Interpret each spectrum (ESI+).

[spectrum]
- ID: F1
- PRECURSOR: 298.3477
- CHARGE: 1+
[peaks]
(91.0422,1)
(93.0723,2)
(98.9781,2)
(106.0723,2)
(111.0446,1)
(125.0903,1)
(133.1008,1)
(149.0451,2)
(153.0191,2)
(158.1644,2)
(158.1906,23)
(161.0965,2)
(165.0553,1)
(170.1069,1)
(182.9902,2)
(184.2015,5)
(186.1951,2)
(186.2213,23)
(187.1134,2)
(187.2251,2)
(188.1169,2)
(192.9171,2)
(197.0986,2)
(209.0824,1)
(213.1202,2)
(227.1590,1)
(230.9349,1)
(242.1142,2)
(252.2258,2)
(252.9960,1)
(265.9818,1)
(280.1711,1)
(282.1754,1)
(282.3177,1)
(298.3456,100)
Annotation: Peaks explained: 186.2213 C12H28N+, 158.1906 C10H24N+. Composition C20H44N+; not identified further. Retention time: 8.0 min.

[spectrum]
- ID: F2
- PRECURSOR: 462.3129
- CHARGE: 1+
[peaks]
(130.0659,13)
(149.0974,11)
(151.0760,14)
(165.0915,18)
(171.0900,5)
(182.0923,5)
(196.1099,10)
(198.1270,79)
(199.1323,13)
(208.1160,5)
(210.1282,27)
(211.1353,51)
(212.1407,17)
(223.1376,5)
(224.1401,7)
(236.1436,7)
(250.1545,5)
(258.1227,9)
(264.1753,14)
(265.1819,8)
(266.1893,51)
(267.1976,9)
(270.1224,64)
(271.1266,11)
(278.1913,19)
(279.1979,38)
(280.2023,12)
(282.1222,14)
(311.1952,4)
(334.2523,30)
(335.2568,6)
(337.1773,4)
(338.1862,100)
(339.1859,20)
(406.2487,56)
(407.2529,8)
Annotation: Losses: C4H8 (butene) to 406.2487. Neutral formula C29H39N3O2 ([M+H]+); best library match echinulin, SMILES C=CC(C)(C)c1[nH]c2c(CC=C(C)C)cc(CC=C(C)C)cc2c1CC1NC(=O)C(C)NC1=O. Isomers are not excluded. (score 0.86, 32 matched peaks). Retention time: 8.0 min.

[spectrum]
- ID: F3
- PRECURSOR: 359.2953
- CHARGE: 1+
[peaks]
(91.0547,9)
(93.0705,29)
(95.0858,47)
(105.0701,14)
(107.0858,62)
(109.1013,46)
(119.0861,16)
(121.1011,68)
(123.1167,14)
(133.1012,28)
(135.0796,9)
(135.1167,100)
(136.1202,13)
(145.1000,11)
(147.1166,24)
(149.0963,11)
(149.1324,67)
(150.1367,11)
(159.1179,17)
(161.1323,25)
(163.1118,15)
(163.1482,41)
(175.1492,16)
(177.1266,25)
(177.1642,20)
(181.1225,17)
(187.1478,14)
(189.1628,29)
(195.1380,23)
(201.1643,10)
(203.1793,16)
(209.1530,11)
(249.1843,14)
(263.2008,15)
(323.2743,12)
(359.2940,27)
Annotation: Main product ions: 149.1324 C11H17+, 135.1167 C10H15+, 121.1011 C9H13+, 109.1013 C8H13+, 107.0858 C8H11+, 95.0858 C7H11+. Composition C24H39O2+; not identified further. Retention time: 8.1 min.

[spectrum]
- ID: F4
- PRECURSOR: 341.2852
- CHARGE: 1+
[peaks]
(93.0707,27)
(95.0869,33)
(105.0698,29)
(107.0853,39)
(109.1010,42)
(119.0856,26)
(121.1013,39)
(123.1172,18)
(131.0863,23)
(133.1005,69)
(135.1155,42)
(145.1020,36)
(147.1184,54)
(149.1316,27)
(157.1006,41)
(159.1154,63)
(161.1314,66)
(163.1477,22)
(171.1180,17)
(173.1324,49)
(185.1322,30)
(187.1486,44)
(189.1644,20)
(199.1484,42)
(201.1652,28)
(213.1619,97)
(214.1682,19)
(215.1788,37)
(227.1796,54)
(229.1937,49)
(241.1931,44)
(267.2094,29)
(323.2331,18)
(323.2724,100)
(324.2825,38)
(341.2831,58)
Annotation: Fragments: 323.2724 C24H35+, 133.1005 C10H13+. Composition C24H37O+; not identified further. Retention time: 8.1 min.
Possible structures for C24H40O3 [M+H-2H2O]+ (probability): CC(CCC=O)C1CCC2C3C(O)CC4CCCCC4(C)C3CC(O)C12C, p=6%; CC(CCCO)C1CCC2C3CCC4CC(O)CCC4(C)C3CC(=O)C12C, p=4%; something else, p=90%

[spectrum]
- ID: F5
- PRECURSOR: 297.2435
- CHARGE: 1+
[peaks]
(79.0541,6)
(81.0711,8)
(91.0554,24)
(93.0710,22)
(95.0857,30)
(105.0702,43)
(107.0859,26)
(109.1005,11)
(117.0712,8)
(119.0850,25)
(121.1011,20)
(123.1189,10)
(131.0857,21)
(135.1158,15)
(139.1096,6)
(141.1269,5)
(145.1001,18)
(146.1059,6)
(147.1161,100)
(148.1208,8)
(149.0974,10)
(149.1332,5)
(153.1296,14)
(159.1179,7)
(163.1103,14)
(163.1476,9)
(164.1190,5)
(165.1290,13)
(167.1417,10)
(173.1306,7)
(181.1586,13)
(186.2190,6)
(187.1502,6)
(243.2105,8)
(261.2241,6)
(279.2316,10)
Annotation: Composition C18H33O3+; not identified further. This ion alone may not settle the call. Retention time: 8.3 min.

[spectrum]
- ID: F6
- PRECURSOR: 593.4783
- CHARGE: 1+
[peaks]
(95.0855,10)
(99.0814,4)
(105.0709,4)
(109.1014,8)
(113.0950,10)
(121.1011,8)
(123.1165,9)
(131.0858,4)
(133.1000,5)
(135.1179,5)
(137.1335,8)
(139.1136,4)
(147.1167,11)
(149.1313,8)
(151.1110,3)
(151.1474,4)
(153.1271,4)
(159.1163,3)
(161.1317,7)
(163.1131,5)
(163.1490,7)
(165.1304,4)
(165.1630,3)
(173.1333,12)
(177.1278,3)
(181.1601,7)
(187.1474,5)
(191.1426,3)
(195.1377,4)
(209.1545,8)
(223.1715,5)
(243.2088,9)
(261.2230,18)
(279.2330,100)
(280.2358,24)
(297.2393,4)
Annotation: Main product ions: 279.2330 C18H31O2+, 173.1333 C13H17+, 147.1167 C11H15+, 137.1335 C10H17+, 123.1165 C9H15+, 95.0855 C7H11+. Composition C36H65O6+; not identified further. Likely class: Fatty Acyls. Retention time: 8.3 min.

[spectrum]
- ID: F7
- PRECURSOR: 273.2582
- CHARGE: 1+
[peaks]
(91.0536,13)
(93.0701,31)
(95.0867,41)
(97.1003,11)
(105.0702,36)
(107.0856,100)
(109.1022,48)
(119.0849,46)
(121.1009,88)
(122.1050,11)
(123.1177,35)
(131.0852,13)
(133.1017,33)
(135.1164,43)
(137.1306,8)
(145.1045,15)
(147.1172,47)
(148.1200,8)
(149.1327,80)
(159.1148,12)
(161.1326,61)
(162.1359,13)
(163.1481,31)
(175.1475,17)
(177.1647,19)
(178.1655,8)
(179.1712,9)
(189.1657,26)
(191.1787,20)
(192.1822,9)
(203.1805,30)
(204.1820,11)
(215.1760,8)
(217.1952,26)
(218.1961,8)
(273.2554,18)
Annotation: Fragments: 149.1327 C11H17+, 121.1009 C9H13+, 107.0856 C8H11+. Composition C20H33+; not identified further. Retention time: 8.3 min.

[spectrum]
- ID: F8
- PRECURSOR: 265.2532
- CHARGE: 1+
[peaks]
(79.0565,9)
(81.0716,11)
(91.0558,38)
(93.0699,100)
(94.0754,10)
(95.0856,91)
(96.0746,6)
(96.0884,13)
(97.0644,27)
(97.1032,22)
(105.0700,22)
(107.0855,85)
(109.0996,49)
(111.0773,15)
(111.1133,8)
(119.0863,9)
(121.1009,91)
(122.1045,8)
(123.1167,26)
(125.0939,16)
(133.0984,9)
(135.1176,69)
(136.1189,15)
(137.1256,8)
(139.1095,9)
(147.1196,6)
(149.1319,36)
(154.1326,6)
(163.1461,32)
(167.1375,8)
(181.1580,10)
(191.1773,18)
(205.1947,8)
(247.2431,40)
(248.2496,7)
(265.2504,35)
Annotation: Fragments: 247.2431 C18H31+, 135.1176 C10H15+, 121.1009 C9H13+, 107.0855 C8H11+, 95.0856 C7H11+, 93.0699 C7H9+. Composition C18H33O+; not identified further. Retention time: 8.6 min.

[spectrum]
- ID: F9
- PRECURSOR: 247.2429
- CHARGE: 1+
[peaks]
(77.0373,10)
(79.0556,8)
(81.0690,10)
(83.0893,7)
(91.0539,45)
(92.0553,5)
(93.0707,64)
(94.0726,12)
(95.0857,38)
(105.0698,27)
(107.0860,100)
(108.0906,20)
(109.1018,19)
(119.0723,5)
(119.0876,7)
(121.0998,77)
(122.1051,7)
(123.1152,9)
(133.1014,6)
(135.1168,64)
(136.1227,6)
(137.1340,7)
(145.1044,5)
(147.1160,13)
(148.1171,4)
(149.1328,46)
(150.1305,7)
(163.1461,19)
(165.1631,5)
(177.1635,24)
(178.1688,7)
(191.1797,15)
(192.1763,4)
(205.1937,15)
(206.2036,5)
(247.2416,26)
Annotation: Fragment formulas: 107.0860 C8H11+, 93.0707 C7H9+. Composition C18H31+; not identified further. Retention time: 8.6 min.

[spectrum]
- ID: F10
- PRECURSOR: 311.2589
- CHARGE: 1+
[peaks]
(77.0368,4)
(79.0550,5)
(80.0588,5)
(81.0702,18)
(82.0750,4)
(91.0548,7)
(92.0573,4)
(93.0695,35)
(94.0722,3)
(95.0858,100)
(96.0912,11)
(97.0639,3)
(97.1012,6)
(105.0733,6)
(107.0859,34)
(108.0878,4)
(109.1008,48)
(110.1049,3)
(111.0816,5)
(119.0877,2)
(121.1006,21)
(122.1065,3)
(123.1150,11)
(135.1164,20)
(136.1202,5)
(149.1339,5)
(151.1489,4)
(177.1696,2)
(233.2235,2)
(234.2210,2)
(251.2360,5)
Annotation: Peaks explained: 109.1008 C8H13+, 95.0858 C7H11+. Composition C19H35O3+; not identified further. Retention time: 8.6 min.

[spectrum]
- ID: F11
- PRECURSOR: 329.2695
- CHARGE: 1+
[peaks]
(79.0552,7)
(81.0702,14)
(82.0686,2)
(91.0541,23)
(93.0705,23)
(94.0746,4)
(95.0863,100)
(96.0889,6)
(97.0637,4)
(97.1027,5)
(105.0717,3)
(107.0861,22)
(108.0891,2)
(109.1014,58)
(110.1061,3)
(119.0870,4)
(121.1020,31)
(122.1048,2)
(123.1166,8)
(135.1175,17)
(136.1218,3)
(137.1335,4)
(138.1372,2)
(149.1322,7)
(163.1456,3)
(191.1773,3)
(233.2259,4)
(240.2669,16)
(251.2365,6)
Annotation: Main product ions: 121.1020 C9H13+, 109.1014 C8H13+, 95.0863 C7H11+, 91.0541 C7H7+. C19H36O4, [M+H]+: 1,2-dihydroxyheptadec-16-en-4-yl acetate or an isomer (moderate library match). C=CCCCCCCCCCCCC(CC(O)CO)OC(C)=O Could also be Avocadene 2-acetate. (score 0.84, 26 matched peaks). Retention time: 8.6 min.

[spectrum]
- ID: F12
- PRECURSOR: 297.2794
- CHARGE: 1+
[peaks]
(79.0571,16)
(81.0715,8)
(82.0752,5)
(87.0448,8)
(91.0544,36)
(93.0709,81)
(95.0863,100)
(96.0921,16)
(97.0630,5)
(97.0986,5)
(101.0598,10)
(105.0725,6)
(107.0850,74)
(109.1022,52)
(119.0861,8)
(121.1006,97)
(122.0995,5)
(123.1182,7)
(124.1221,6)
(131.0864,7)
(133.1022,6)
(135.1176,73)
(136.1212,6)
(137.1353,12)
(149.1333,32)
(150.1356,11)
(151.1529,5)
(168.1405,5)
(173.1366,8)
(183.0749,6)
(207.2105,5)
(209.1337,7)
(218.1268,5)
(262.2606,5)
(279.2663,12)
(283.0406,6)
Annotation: Assigned ions: 121.1006 C9H13+, 107.0850 C8H11+, 95.0863 C7H11+, 93.0709 C7H9+. Composition C19H37O2+; not identified further. Retention time: 8.7 min.

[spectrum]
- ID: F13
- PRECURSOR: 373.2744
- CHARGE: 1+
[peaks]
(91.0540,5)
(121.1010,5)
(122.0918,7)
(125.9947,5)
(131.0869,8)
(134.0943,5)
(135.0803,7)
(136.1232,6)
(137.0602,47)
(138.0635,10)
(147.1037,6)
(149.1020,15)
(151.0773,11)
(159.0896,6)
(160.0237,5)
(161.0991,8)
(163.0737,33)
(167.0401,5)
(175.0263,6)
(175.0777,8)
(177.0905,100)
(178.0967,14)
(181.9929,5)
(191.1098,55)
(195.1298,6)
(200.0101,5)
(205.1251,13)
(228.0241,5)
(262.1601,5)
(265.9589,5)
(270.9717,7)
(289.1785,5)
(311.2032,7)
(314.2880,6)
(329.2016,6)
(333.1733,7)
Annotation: Peaks explained: 177.0905 C11H13O2+, 137.0602 C8H9O2+, 135.0803 C9H11O+. Composition C24H37O3+; not identified further. Retention time: 8.9 min.

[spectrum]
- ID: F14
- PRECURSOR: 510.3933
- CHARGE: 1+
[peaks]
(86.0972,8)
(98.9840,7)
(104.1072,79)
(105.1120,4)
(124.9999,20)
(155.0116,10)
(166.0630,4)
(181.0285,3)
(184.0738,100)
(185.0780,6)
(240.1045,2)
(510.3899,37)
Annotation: Fragment formulas: 184.0738 C5H15NO4P+, 124.9999 C2H6O4P+, 104.1072 C5H14NO+, 86.0972 C5H12N+. Lipid LPC O-18:0 (C26H56NO6P, [M+H]+), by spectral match. Branching and the place of the chain on the backbone are not determined. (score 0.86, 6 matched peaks). Retention time: 9.0 min.

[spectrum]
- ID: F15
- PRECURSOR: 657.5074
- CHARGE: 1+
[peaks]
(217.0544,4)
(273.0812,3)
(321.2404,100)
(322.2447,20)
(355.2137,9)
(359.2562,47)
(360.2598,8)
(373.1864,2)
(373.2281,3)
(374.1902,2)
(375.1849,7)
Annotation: Main product ions: 359.2562 C21H36NaO3+, 321.2404 C18H34NaO3+. Likely formula C39H70O6 ([M+Na]+, ion C39H70NaO6+). Retention time: 9.0 min.

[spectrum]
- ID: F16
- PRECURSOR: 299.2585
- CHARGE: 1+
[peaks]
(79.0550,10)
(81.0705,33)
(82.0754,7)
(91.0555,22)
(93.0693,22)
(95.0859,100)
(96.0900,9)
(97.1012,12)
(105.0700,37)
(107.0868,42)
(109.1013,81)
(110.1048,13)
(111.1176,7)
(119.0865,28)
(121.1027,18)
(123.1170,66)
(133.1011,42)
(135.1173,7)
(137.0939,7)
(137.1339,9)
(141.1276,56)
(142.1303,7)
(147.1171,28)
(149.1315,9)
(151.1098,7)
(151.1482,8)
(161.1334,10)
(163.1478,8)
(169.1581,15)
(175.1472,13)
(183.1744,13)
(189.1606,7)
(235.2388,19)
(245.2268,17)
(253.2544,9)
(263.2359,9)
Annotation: Peaks explained: 141.1276 C9H17O+, 133.1011 C10H13+, 123.1170 C9H15+, 109.1013 C8H13+, 105.0700 C8H9+, 95.0859 C7H11+. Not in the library, but it fragments like 8-hydroxy-8-(3-octyloxiran-2-yl)octanoic acid (CCCCCCCCC1OC1C(O)CCCCCCC(=O)O) offset by -15.9949 = -O. Ion C18H35O3+, neutral C18H34O3. Treat the relationship as a lead only. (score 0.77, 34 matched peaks). Retention time: 9.0 min.

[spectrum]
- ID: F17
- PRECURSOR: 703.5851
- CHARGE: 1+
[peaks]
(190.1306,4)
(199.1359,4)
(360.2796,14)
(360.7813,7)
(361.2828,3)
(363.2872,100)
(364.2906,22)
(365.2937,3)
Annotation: Composition C42H80NaO6+; not identified further. This ion alone may not settle the call. Retention time: 9.1 min.

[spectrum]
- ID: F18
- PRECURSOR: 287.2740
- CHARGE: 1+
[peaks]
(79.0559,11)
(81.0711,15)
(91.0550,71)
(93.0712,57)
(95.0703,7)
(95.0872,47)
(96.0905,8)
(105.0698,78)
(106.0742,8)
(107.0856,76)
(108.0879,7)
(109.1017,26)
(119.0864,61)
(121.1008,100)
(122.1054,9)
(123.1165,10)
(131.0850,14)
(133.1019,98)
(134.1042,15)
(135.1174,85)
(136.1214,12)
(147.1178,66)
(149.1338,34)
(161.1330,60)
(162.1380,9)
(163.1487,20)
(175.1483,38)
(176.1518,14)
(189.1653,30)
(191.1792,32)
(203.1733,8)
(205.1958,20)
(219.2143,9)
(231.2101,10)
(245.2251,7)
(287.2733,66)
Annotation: Main product ions: 135.1174 C10H15+, 133.1019 C10H13+, 121.1008 C9H13+, 105.0698 C8H9+. Composition C21H35+; not identified further. Retention time: 9.1 min.

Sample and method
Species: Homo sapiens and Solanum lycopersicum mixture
MS platform: maXis
Material: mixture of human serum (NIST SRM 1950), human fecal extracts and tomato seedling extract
Extract: 70/30 methanol/water, SPE Oasis HLB
Serum percent: 0
Title: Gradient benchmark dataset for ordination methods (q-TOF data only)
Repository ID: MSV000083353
